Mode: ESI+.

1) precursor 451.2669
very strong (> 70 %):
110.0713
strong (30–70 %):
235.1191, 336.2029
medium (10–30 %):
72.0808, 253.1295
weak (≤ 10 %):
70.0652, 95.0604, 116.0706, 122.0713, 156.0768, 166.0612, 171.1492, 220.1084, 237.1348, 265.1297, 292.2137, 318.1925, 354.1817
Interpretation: Assigned ions: 235.1191 C11H15N4O2+, 110.0713 C5H8N3+. C21H35N6O5+; most likely C21H34N6O5 as [M+H]+. No structure assigned. Likely class: Polypeptides. Observed at 164 s.
Candidates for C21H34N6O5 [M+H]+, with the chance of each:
CC(C)C(N)C(=O)NC(C(=O)NC(Cc1cnc[nH]1)C(=O)N1CCCC1C(=O)O)C(C)C (in silico) (0.20)
something else (0.80)

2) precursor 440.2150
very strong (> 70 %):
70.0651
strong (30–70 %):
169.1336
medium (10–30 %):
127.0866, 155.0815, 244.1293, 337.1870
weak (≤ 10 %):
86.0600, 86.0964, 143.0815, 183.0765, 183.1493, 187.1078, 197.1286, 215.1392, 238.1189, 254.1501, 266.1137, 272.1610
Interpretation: The ion is C19H30N5O7+. Another ion of the same compound would help confirm this. Observed at 154 s.

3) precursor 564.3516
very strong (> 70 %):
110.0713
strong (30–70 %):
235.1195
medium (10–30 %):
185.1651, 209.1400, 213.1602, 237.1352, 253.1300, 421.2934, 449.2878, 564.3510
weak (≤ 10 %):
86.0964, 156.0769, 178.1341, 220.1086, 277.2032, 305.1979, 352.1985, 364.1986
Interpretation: Peaks explained: 253.1300 C11H17N4O3+, 235.1195 C11H15N4O2+, 110.0713 C5H8N3+. C27H46N7O6+; most likely C27H45N7O6 as [M+H]+. No structure assigned. Observed at 164 s.

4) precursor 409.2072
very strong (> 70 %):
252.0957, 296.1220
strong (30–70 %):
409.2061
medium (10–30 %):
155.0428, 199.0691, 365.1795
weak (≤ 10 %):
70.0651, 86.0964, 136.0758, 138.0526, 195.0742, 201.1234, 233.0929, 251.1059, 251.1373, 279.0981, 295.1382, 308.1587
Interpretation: C17H30N4NaO6+; most likely C17H30N4O6 as [M+Na]+. No structure assigned. Another ion of the same compound would help confirm this. Observed at 161 s.

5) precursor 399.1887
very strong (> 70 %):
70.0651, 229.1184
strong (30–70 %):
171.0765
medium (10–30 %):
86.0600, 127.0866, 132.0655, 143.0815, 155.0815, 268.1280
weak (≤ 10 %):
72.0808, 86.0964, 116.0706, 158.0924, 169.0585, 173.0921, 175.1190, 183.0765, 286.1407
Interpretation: C17H27N4O7+; most likely C17H26N4O7 as [M+H]+. No structure assigned. Observed at 153 s.

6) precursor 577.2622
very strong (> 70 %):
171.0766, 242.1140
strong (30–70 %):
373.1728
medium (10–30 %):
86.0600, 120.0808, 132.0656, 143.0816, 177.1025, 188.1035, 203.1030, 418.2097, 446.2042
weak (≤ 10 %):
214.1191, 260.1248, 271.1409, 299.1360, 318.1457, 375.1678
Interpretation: Fragment formulas: 242.1140 C10H16N3O4+, 171.0766 C7H11N2O3+. C26H37N6O9+; most likely C26H36N6O9 as [M+H]+. No structure assigned. Observed at 160 s.

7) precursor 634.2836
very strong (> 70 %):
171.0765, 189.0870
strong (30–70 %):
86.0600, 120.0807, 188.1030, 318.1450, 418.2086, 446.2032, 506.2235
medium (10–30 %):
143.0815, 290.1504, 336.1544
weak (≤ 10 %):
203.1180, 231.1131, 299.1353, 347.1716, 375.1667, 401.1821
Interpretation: Peaks explained: 189.0870 C7H13N2O4+, 188.1030 C7H14N3O3+, 171.0765 C7H11N2O3+, 86.0600 C4H8NO+. C28H40N7O10+; most likely C28H39N7O10 as [M+H]+. No structure assigned. Observed at 157 s.

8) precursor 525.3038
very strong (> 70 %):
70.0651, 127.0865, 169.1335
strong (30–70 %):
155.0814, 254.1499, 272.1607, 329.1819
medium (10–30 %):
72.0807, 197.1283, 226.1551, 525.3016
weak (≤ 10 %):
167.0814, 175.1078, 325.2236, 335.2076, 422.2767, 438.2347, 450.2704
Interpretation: Main product ions: 329.1819 C14H25N4O5+, 254.1499 C12H20N3O3+, 169.1335 C9H17N2O+, 155.0814 C7H11N2O2+, 127.0865 C6H11N2O+, 70.0651 C4H8N+. C24H41N6O7+; most likely C24H40N6O7 as [M+H]+. No structure assigned. Likely class: Polypeptides. Observed at 170 s.
Candidates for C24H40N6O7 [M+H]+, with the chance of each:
CC(C)C(NC(=O)C1CCCN1C(=O)CNC(=O)C(NC(=O)C1CCCN1C(=O)CN)C(C)C)C(=O)O (in silico) (0.18)
something else (0.82)

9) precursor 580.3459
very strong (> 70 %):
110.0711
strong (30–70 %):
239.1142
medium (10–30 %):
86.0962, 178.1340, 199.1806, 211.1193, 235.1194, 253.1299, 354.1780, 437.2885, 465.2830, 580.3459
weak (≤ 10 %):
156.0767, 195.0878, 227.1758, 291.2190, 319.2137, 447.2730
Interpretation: Peaks explained: 239.1142 C10H15N4O3+, 235.1194 C11H15N4O2+, 110.0711 C5H8N3+. C27H46N7O7+; most likely C27H45N7O7 as [M+H]+. No structure assigned. Observed at 169 s.

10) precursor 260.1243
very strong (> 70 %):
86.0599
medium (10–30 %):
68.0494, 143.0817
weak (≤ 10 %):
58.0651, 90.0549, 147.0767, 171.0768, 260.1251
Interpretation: Main product ions: 171.0768 C7H11N2O3+, 143.0817 C6H11N2O2+, 86.0599 C4H8NO+, 68.0494 C4H6N+. The ion is C10H18N3O5+. Observed at 164 s.

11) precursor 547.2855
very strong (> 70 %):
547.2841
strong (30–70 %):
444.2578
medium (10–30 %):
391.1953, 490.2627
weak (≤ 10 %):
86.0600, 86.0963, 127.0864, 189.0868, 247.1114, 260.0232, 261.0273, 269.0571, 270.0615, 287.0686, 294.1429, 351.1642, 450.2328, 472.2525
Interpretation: C24H40N6NaO7+; most likely C24H40N6O7 as [M+Na]+. No structure assigned. Another ion of the same compound would help confirm this. Observed at 170 s.

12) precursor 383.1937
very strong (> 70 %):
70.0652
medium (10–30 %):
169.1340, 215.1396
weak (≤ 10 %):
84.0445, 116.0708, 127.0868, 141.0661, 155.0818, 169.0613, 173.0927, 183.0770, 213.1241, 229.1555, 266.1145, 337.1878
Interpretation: Assigned ions: 215.1396 C10H19N2O3+, 70.0652 C4H8N+. C17H27N4O6+; most likely C17H26N4O6 as [M+H]+. No structure assigned. Observed at 170 s.
Candidates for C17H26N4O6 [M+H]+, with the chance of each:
CC(C)C(NC(=O)C1CCCN1C(=O)CNC(=O)C1CCC(=O)N1)C(=O)O (in silico) (0.20)
something else (0.80)

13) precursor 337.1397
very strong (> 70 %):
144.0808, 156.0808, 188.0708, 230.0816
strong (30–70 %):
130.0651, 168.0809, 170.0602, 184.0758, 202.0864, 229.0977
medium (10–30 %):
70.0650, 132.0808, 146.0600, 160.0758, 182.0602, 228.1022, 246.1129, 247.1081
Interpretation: Peaks explained: 230.0816 C13H12NO3+, 188.0708 C11H10NO2+, 184.0758 C12H10NO+, 170.0602 C11H8NO+, 156.0808 C11H10N+, 144.0808 C10H10N+. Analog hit: 1-beta-D-Glucopyranosyl-L-tryptophan | NC(Cc1cn(C2OC(CO)C(O)C(O)C2O)c2ccccc12)C(=O)O | [M+H]+ | delta -30.0106 | -CH2O. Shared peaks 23, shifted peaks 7. Formula C16H20N2O6, [M+H]+. The formula is firmer than the structure. Observed at 159 s.

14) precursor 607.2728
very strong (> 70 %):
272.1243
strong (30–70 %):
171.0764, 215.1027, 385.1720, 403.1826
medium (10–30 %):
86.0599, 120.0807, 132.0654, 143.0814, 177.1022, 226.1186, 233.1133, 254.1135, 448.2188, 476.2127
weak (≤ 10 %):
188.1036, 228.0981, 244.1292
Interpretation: Assigned ions: 403.1826 C16H27N4O8+, 272.1243 C11H18N3O5+. C27H39N6O10+; most likely C27H38N6O10 as [M+H]+. No structure assigned. Observed at 158 s.
Candidates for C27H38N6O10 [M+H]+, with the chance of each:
CC(O)C(NC(=O)CNC(=O)C1CC(O)CN1C(=O)C(Cc1ccccc1)NC(=O)CN)C(=O)N1CC(O)CC1C(=O)O (in silico) (0.18)
something else (0.82)

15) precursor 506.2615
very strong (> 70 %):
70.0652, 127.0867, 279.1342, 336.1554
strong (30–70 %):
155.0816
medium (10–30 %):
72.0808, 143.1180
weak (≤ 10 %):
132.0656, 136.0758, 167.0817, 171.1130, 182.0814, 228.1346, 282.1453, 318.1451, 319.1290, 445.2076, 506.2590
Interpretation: Fragment formulas: 336.1554 C16H22N3O5+, 279.1342 C14H19N2O4+, 155.0816 C7H11N2O2+, 143.1180 C7H15N2O+, 127.0867 C6H11N2O+, 70.0652 C4H8N+. C24H36N5O7+; most likely C24H35N5O7 as [M+H]+. No structure assigned. Likely class: Polypeptides. Observed at 172 s.

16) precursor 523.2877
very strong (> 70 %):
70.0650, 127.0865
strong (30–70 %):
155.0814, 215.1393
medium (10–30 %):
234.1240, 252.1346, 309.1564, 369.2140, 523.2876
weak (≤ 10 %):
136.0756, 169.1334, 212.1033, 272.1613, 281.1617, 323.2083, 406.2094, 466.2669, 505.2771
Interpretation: Fragments: 369.2140 C17H29N4O5+, 309.1564 C14H21N4O4+, 215.1393 C10H19N2O3+, 155.0814 C7H11N2O2+, 127.0865 C6H11N2O+, 70.0650 C4H8N+. C24H39N6O7+; most likely C24H38N6O7 as [M+H]+. No structure assigned. Likely class: Polypeptides. Observed at 166 s.
Candidates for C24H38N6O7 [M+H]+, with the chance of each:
CC(C)C(NC(=O)C1CCCN1C(=O)CNC(=O)C1CCCN1C(=O)C1CCCN1C(=O)CN)C(=O)O (in silico) (0.19)
something else (0.81)

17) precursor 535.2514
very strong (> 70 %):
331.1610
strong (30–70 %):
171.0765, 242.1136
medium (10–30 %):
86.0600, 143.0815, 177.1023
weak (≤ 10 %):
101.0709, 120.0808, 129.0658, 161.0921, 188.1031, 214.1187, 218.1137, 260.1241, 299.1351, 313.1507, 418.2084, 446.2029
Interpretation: Assigned ions: 331.1610 C13H23N4O6+, 171.0765 C7H11N2O3+. C24H35N6O8+; most likely C24H34N6O8 as [M+H]+. No structure assigned. Likely class: Carboxylic acids and derivatives. Observed at 158 s.
Candidates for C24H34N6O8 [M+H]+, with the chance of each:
CC(NC(=O)C(C)NC(=O)CNC(=O)C1CC(O)CN1C(=O)C(Cc1ccccc1)NC(=O)CN)C(=O)O (in silico) (0.19)
something else (0.81)

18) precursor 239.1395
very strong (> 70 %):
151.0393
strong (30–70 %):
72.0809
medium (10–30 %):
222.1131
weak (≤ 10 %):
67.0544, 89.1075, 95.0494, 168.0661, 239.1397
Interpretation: Main product ions: 222.1131 C12H16NO3+, 151.0393 C8H7O3+, 89.1075 C4H13N2+, 72.0809 C4H10N+. C12H19N2O3+; most likely C12H18N2O3 as [M+H]+. No structure assigned. Observed at 172 s.
Candidates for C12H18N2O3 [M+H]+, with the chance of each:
COc1cc(C(=O)NCCCCN)ccc1O (in silico) (0.21)
something else (0.79)

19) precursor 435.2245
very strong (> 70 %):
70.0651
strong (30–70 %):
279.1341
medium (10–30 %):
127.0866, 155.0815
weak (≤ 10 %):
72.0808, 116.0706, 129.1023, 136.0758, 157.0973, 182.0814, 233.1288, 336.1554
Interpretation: Assigned ions: 279.1341 C14H19N2O4+, 70.0651 C4H8N+. C21H31N4O6+; most likely C21H30N4O6 as [M+H]+. No structure assigned. Observed at 156 s.
Candidates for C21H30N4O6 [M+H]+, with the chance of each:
CC(C)C(N)C(=O)NCC(=O)N1CCCC1C(=O)NC(Cc1ccc(O)cc1)C(=O)O (in silico) (0.20)
something else (0.80)

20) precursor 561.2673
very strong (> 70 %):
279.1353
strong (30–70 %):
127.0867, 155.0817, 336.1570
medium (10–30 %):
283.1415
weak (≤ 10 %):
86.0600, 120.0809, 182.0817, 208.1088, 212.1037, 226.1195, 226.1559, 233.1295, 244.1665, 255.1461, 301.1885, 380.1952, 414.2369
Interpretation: Main product ions: 279.1353 C15H15N6+, 208.1088 C10H14N3O2+, 155.0817 C7H11N2O2+, 127.0867 C6H11N2O+. C26H37N6O8+; most likely C26H36N6O8 as [M+H]+. No structure assigned. Observed at 154 s.
Candidates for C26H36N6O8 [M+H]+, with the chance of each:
CC(NC(=O)C1CCCN1C(=O)CN)C(=O)NCC(=O)N1CCCC1C(=O)NC(Cc1ccc(O)cc1)C(=O)O (in silico) (0.12)
something else (0.88)

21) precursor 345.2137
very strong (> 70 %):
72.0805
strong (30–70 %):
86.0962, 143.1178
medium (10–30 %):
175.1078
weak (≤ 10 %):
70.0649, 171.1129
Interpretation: Assigned ions: 143.1178 C7H15N2O+, 86.0962 C5H12N+, 72.0805 C4H10N+. C15H29N4O5+; most likely C15H28N4O5 as [M+H]+. No structure assigned. Observed at 172 s.
Candidates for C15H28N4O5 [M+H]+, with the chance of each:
CCC(C)C(NC(=O)CN)C(=O)NC(C(=O)NCC(=O)O)C(C)C (in silico) (0.07)
CCC(C)C(N)C(=O)NCC(=O)NC(C(=O)NCC(=O)O)C(C)C (in silico) (0.06)
something else (0.87)

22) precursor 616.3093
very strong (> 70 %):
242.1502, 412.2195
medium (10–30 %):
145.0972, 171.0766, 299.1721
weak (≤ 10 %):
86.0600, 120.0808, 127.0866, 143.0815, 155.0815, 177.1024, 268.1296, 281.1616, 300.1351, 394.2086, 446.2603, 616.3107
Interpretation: Main product ions: 412.2195 C18H30N5O6+, 242.1502 C11H20N3O3+. C29H42N7O8+; most likely C29H41N7O8 as [M+H]+. No structure assigned. Observed at 169 s.
Candidates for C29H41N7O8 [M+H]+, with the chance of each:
CNC(=O)C1CC(O)CN1C(=O)C1CCCN1C(=O)CNC(=O)C1CC(O)CN1C(=O)C(Cc1ccccc1)NC(=O)CN (in silico) (0.11)
something else (0.89)

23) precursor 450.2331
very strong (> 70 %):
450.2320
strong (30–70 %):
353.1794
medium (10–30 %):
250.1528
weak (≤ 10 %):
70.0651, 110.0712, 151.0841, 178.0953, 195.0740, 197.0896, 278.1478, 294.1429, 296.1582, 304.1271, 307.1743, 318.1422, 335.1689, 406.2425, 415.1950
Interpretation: Fragment formulas: 353.1794 C14H26N4NaO5+, 250.1528 C11H21N3NaO2+. C19H33N5NaO6+; most likely C19H33N5O6 as [M+Na]+. No structure assigned. Likely class: Polypeptides. Observed at 161 s.

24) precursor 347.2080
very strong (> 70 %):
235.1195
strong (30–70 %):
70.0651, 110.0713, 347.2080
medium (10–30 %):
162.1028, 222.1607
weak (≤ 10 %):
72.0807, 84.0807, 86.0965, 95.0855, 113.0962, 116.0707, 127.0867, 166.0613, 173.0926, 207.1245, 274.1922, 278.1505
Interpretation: Assigned ions: 235.1195 C11H15N4O2+, 222.1607 C12H20N3O+, 162.1028 C9H12N3+, 116.0707 C5H10NO2+, 110.0713 C5H8N3+, 70.0651 C4H8N+. C18H27N4O3+ fits the precursor and fragments; [M+H]+ of C18H26N4O3. Structure not assigned. Observed at 161 s.

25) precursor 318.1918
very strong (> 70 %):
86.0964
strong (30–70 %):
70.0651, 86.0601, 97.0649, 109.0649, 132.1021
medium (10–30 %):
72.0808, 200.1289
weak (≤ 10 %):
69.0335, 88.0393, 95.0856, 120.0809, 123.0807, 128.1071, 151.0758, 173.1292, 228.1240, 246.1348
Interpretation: Peaks explained: 132.1021 C6H14NO2+, 109.0649 C7H9O+, 97.0649 C6H9O+, 86.0964 C5H12N+. C15H28NO6+; most likely C15H27NO6 as [M+H]+. No structure assigned. Observed at 152 s.

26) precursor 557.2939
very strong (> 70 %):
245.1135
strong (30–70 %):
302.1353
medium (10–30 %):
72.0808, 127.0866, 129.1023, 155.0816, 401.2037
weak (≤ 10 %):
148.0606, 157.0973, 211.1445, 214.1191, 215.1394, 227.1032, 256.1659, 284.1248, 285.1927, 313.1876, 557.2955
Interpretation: Main product ions: 302.1353 C12H20N3O6+, 245.1135 C10H17N2O5+, 155.0816 C7H11N2O2+, 129.1023 C6H13N2O+, 127.0866 C6H11N2O+, 72.0808 C4H10N+. C24H41N6O9+; most likely C24H40N6O9 as [M+H]+. No structure assigned. Observed at 156 s.
Candidates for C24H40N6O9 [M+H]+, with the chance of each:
CC(C)C(NC(=O)CN)C(=O)NC(C(=O)NCC(=O)N1CCCC1C(=O)NC(CCC(=O)O)C(=O)O)C(C)C (in silico) (0.13)
CC(C)C(N)C(=O)NCC(=O)NC(C(=O)NCC(=O)N1CCCC1C(=O)NC(CCC(=O)O)C(=O)O)C(C)C (in silico) (0.04)
something else (0.83)

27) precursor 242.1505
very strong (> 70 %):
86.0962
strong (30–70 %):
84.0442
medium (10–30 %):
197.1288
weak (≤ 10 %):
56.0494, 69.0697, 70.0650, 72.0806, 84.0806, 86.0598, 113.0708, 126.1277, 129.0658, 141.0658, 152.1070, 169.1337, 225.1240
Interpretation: Assigned ions: 197.1288 C10H17N2O2+, 129.0658 C5H9N2O2+, 86.0962 C5H12N+, 84.0442 C4H6NO+. The ion is C11H20N3O3+. Likely class: Carboxylic acids and derivatives. Observed at 154 s.

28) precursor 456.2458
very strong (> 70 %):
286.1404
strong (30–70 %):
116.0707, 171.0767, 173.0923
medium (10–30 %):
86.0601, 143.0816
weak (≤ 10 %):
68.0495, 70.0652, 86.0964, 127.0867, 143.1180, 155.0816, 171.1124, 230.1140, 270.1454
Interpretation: Assigned ions: 286.1404 C12H20N3O5+, 173.0923 C7H13N2O3+, 116.0707 C5H10NO2+. C20H34N5O7+; most likely C20H33N5O7 as [M+H]+. No structure assigned. Observed at 160 s.

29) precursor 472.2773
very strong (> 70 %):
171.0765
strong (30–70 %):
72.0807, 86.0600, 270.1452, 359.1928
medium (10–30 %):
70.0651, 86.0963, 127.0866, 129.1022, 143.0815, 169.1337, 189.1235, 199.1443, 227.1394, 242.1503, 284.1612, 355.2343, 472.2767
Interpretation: C21H38N5O7+; most likely C21H37N5O7 as [M+H]+. No structure assigned. Observed at 170 s.

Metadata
Organism or sample type: Burkholderia
Mass spectrometer: Orbitrap ID-X
Sample: method: Orbitrap ID-X LC-MS/MS; extract: butanol; medium: 2S4G
Title: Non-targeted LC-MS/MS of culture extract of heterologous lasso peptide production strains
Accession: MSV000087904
